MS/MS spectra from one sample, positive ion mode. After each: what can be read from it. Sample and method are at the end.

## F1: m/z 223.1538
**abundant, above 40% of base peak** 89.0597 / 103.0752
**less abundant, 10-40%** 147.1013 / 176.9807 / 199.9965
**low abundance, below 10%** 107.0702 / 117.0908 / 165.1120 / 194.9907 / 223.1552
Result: C10H23O5+; most likely C10H22O5 as [M+H]+. No structure assigned. RT 123 s.
Candidates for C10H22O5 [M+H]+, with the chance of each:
- CC(O)COC(C)COCCOCCO (in silico), p=0.11
- 2-[2-[2-(2-hydroxyethoxy)ethoxy]propoxy]propan-1-ol, CC(CO)OCC(C)OCCOCCO, p=0.09
- CC(CO)OC(C)COCCOCCO (in silico), p=0.04
- not listed, p=0.76
Peak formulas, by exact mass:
- 89.0597 = C4H9O2+
- 103.0752 = C5H11O2+
- 107.0702 = C4H11O3+
- 117.0908 = C6H13O2+
- 147.1013 = C7H15O3+ (loss of C3H8O2)
- 165.1120 = C7H17O4+ (loss of C3H6O)
- 223.1552 = C10H23O5+ (precursor)

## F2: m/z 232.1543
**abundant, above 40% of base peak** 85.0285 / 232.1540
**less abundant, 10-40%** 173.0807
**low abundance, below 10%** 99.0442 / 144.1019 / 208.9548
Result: Lipid: CAR 4:0 (C11H21NO4, [M+H]+). RT 35 s.
Peak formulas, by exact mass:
- 85.0285 = C4H5O2+
- 173.0807 = C8H13O4+ (loss of C3H9N)
- 232.1540 = C11H22NO4+ (precursor)

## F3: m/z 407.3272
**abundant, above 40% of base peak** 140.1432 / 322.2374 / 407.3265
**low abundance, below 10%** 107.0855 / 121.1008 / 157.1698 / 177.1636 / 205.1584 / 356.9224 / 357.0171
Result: Best ion formula, uncertain: C24H43N2O3+. RT 157 s.
Peak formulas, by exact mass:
- 107.0855 = C8H11+
- 121.1008 = C9H13+
- 140.1432 = C9H18N+
- 157.1698 = C9H21N2+
- 177.1636 = C13H21+
- 205.1584 = C14H21O+
- 322.2374 = C19H32NO3+ (loss of C5H11N)
- 407.3265 = C24H43N2O3+ (precursor)

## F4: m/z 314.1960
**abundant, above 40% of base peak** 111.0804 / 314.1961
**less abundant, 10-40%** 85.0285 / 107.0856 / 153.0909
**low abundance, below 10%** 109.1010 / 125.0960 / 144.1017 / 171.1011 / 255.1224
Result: Fragments are those of a acylcarnitine. Mass fits CAR 9:2;O, C16H27NO5, as [M+H]+. The places of the oxygens and of any double bond are not determined. RT 136 s.
Peak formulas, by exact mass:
- 85.0285 = C4H5O2+
- 107.0856 = C8H11+
- 109.1010 = C8H13+
- 111.0804 = C7H11O+
- 125.0960 = C8H13O+
- 144.1017 = C7H14NO2+
- 153.0909 = C9H13O2+
- 171.1011 = C9H15O3+
- 255.1224 = C13H19O5+ (loss of C3H9N)
- 314.1961 = C16H28NO5+ (precursor)

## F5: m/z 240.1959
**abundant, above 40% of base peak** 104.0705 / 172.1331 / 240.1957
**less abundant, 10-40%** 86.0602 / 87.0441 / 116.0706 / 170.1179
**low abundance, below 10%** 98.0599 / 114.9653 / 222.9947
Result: C14H26NO2+; most likely C14H25NO2 as [M+H]+. No structure assigned. RT 167 s.
Candidates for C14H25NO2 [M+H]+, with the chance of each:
- CC(C)=CCN(CC=C(C)C)CCCC(=O)O (in silico), p=0.11
- not listed, p=0.89
Peak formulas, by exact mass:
- 86.0602 = C4H8NO+
- 87.0441 = C4H7O2+
- 98.0599 = C5H8NO+
- 104.0705 = C4H10NO2+
- 116.0706 = C5H10NO2+
- 170.1179 = C9H16NO2+ (loss of C5H10)
- 172.1331 = C9H18NO2+ (loss of C5H8)
- 240.1957 = C14H26NO2+ (precursor)

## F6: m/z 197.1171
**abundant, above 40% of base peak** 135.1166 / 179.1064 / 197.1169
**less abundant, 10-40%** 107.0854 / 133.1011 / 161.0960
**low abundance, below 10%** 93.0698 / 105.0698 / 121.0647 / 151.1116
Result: [M+H]+ of Loliolide (C11H16O3); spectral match. CC1(C)CC(O)CC2(C)OC(=O)C=C12. RT 164 s.
Peak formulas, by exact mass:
- 93.0698 = C7H9+
- 105.0698 = C8H9+ (loss of C3H8O3)
- 107.0854 = C8H11+ (loss of C3H6O3)
- 121.0647 = C8H9O+ (loss of C3H8O2)
- 133.1011 = C10H13+ (loss of CH2O2 + H2O)
- 135.1166 = C10H15+ (loss of CH2O3)
- 151.1116 = C10H15O+ (loss of CH2O2)
- 161.0960 = C11H13O+ (loss of 2 H2O)
- 179.1064 = C11H15O2+ (loss of H2O)
- 197.1169 = C11H17O3+ (precursor)

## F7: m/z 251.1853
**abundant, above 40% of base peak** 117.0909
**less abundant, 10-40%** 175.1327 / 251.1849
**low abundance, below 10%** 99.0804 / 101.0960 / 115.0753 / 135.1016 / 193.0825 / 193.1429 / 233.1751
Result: Composition C12H27O5+; not identified further. RT 161 s.
Peak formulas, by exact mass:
- 99.0804 = C6H11O+
- 117.0909 = C6H13O2+
- 175.1327 = C9H19O3+ (loss of C3H8O2)
- 251.1849 = C12H27O5+ (precursor)

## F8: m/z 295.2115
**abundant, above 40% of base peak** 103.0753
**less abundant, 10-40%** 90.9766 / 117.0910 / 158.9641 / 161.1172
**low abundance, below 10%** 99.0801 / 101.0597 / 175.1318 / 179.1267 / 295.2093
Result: C14H31O6+; most likely C14H30O6 as [M+H]+. No structure assigned. RT 164 s.
Candidates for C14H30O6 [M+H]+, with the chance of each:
- CC(O)COC(C)COC(C)COC(C)COCCO (in silico), p=0.07
- OCCCOCCCOCCCOCCCOCCO (in silico), p=0.06
- not listed, p=0.87
Peak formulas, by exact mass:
- 101.0597 = C5H9O2+
- 103.0753 = C5H11O2+
- 117.0910 = C6H13O2+
- 161.1172 = C8H17O3+
- 175.1318 = C9H19O3+
- 179.1267 = C8H19O4+
- 295.2093 = C14H31O6+ (precursor)

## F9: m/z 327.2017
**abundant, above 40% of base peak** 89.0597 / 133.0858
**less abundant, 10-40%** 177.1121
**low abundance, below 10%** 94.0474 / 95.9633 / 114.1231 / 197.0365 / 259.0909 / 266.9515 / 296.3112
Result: C14H30O8, seen as [M+H]+; assigned to heptaethylene glycol, OCCOCCOCCOCCOCCOCCOCCO. RT 130 s.
Candidates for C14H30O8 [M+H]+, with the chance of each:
- heptaethylene glycol, OCCOCCOCCOCCOCCOCCOCCO, p=0.95
- not listed, p=0.05
Peak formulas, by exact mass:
- 89.0597 = C4H9O2+
- 133.0858 = C6H13O3+
- 177.1121 = C8H17O4+

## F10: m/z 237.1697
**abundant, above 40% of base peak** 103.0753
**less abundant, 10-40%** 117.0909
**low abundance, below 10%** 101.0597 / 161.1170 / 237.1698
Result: C11H25O5+; most likely C11H24O5 as [M+H]+. No structure assigned. RT 144 s.
Candidates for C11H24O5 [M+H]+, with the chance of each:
- CC(O)COC(C)COC(C)COCCO, p=0.29
- CC(CO)OCC(C)OCC(C)OCCO (in silico), p=0.06
- not listed, p=0.65
Peak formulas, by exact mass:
- 101.0597 = C5H9O2+
- 103.0753 = C5H11O2+
- 117.0909 = C6H13O2+
- 161.1170 = C8H17O3+ (loss of C3H8O2)
- 237.1698 = C11H25O5+ (precursor)

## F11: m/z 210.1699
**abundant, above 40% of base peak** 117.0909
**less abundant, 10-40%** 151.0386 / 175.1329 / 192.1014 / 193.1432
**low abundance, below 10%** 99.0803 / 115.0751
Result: C9H24NO4+; most likely C9H20O4 as [M+NH4]+. No structure assigned. RT 121 s.
Candidates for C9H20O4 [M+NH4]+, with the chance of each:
- 1-[2-(2-hydroxypropoxy)propoxy]propan-2-ol, CC(O)COCC(C)OCC(C)O, p=0.12
- 3-[3-(3-hydroxypropoxy)propoxy]propan-1-ol, OCCCOCCCOCCCO, p=0.08
- not listed, p=0.80
Peak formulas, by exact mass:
- 99.0803 = C6H11O+
- 117.0909 = C6H13O2+ (loss of C3H11NO2)
- 175.1329 = C9H19O3+ (loss of H2O + NH3)
- 193.1432 = C9H21O4+ (loss of NH3)

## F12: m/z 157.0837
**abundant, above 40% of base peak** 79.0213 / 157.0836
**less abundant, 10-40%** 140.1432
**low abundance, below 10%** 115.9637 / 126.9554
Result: No annotation. RT 46 s.

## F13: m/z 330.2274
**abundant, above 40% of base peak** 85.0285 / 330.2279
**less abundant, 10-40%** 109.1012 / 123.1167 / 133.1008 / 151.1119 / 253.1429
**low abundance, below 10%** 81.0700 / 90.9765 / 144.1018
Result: Lipid: CAR 10:1;O (C17H31NO5, [M+H]+). The places of the oxygens and of any double bond are not determined. RT 159 s.
Peak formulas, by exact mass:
- 81.0700 = C6H9+
- 85.0285 = C4H5O2+
- 109.1012 = C8H13+
- 123.1167 = C9H15+
- 133.1008 = C10H13+
- 151.1119 = C10H15O+
- 253.1429 = C14H21O4+ (loss of C3H11NO)
- 330.2279 = C17H32NO5+ (precursor)

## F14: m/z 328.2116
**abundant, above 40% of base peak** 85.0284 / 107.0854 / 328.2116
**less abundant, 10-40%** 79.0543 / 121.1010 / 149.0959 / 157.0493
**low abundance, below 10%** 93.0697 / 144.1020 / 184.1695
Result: CAR 10:2;O, C17H29NO5, [M+H]+; acylcarnitine by its class-specific fragments. RT 153 s.
Peak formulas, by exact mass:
- 79.0543 = C6H7+
- 85.0284 = C4H5O2+
- 93.0697 = C7H9+
- 107.0854 = C8H11+
- 121.1010 = C9H13+
- 144.1020 = C7H14NO2+
- 149.0959 = C10H13O+
- 157.0493 = C7H9O4+
- 184.1695 = C11H22NO+
- 328.2116 = C17H30NO5+ (precursor)

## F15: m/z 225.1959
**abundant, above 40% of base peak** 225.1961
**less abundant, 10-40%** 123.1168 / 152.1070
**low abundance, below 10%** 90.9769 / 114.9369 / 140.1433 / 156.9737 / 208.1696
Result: C13H25N2O+; most likely C13H24N2O as [M+H]+. No structure assigned. RT 33 s.
Candidates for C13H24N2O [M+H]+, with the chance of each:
- C=C(C)C(=O)NC1CC(C)(C)NC(C)(C)C1, p=0.47
- 1-(2,2,6,6-tetramethylpiperidin-4-yl)pyrrolidin-2-one, CC1(C)CC(N2CCCC2=O)CC(C)(C)N1, p=0.20
- N-(2,2,6,6-tetramethylpiperidin-4-yl)but-2-enamide, CC=CC(=O)NC1CC(C)(C)NC(C)(C)C1, p=0.06
- CC1(C)CC(NC(=O)C2CC2)CC(C)(C)N1, p=0.04
- not listed, p=0.23
Peak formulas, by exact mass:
- 123.1168 = C9H15+
- 140.1433 = C9H18N+ (loss of C4H7NO)
- 152.1070 = C9H14NO+ (loss of C4H11N)
- 208.1696 = C13H22NO+ (loss of NH3)
- 225.1961 = C13H25N2O+ (precursor)

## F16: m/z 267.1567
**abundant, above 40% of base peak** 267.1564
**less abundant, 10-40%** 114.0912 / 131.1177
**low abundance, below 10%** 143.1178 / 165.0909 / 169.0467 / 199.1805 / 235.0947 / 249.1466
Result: No confident match or formula. RT 165 s.

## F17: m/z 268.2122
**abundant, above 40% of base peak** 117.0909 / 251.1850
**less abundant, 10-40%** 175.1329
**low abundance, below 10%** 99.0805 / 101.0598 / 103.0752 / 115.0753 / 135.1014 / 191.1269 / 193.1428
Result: C12H30NO5+; most likely C12H26O5 as [M+NH4]+. No structure assigned. RT 158 s.
Candidates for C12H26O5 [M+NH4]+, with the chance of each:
- 3-[3-[3-(3-hydroxypropoxy)propoxy]propoxy]propan-1-ol, OCCCOCCCOCCCOCCCO, p=0.22
- CC(O)COCC(C)OC(C)COCC(C)O, p=0.10
- CC(O)COC(C)COCC(C)OCC(C)O, p=0.03
- not listed, p=0.65
Peak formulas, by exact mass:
- 99.0805 = C6H11O+
- 117.0909 = C6H13O2+
- 135.1014 = C6H15O3+
- 175.1329 = C9H19O3+ (loss of C3H11NO2)
- 191.1269 = C9H19O4+ (loss of C3H11NO)
- 251.1850 = C12H27O5+ (loss of NH3)

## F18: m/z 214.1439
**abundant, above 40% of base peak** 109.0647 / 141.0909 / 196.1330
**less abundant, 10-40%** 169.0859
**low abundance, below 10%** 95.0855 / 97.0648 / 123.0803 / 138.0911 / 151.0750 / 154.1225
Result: C11H20NO3+; most likely C11H19NO3 as [M+H]+. No structure assigned. RT 140 s.
Peak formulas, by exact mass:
- 95.0855 = C7H11+
- 109.0647 = C7H9O+
- 123.0803 = C8H11O+ (loss of C3H9NO2)
- 141.0909 = C8H13O2+ (loss of C3H7NO)
- 169.0859 = C9H13O3+ (loss of C2H7N)
- 196.1330 = C11H18NO2+ (loss of H2O)

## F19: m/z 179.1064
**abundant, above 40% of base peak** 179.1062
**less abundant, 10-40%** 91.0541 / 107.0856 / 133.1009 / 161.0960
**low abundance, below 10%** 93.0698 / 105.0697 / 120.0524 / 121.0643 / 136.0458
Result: Composition C11H15O2+; not identified further. RT 163 s.
Peak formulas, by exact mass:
- 91.0541 = C7H7+ (loss of C4H8O2)
- 93.0698 = C7H9+ (loss of C4H6O2)
- 105.0697 = C8H9+ (loss of C3H6O2)
- 107.0856 = C8H11+ (loss of C3H4O2)
- 121.0643 = C8H9O+ (loss of C3H6O)
- 133.1009 = C10H13+ (loss of CH2O2)
- 161.0960 = C11H13O+ (loss of H2O)
- 179.1062 = C11H15O2+ (precursor)

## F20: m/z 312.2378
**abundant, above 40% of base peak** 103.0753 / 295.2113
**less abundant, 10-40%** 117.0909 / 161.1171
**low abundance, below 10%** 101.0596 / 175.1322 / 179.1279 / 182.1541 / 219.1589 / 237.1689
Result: C14H34NO6+; most likely C14H30O6 as [M+NH4]+. No structure assigned. Class: Organooxygen compounds. RT 164 s.
Candidates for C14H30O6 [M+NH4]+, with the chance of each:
- OCCCOCCCOCCCOCCOCCCO (in silico), p=0.10
- OCCCOCCCOCCCOCCCOCCO (in silico), p=0.03
- not listed, p=0.87
Peak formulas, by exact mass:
- 101.0596 = C5H9O2+
- 103.0753 = C5H11O2+
- 117.0909 = C6H13O2+
- 161.1171 = C8H17O3+
- 179.1279 = C8H19O4+
- 182.1541 = C11H20NO+
- 219.1589 = C11H23O4+ (loss of C3H11NO2)
- 237.1689 = C11H25O5+ (loss of C3H9NO)
- 295.2113 = C14H31O6+ (loss of NH3)

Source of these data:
Source: Tunicata
Instrument: Q Exactive
Preparation in this study: Frozen tunicate tissue extracted with dichloromethane-methanol (2:1); reverse phase C18 LC, ESI positive, Q Exactive.
Strain: Didemnum sp 006 RSA SPN Brightorangecrust
Extract: dichloromethane-methanol (2:1)
Method: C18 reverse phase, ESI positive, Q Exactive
Material: tunicate tissue
Study: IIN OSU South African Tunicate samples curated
